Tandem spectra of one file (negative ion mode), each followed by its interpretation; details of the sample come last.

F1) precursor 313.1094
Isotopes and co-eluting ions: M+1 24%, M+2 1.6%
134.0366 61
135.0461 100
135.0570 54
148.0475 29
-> Likely formula C18H18O5 ([M-H]-, ion C18H17O5-). Eluted at 0.3 min. Energy setting: 20.
Possible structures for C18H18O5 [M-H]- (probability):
p-Hydroxyphenethyl trans-ferulate, COc1cc(C=CC(=O)OCCc2ccc(O)cc2)ccc1O (0.07)
Cc1ccc(CCOC(=O)C=Cc2ccc(O)c(O)c2)cc1O (0.06)
other (0.87)

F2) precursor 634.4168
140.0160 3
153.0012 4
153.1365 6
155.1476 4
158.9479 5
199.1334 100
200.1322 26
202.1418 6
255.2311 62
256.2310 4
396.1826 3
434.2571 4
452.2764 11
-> No confident match or formula. Eluted at 2.6 min. Energy setting: 20.

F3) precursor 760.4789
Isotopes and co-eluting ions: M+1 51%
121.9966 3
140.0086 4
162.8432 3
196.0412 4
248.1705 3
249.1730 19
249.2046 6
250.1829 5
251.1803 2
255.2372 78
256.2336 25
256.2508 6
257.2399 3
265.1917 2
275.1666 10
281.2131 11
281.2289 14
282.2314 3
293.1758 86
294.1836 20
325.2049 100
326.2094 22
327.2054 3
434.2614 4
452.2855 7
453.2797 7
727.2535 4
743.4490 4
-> Likely formula C39H72NO11P ([M-H]-, ion C39H71NO11P-). Eluted at 2.8 min. Energy setting: 20.

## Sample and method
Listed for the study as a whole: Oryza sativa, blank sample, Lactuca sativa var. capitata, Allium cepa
MS platform: Waters Xevo G2 Q-Tof
This injection: organism: Allium cepa; tissue: leaf, stem; cultivar: Kerutama; growth med: soil (promix and vermiculite)
Study: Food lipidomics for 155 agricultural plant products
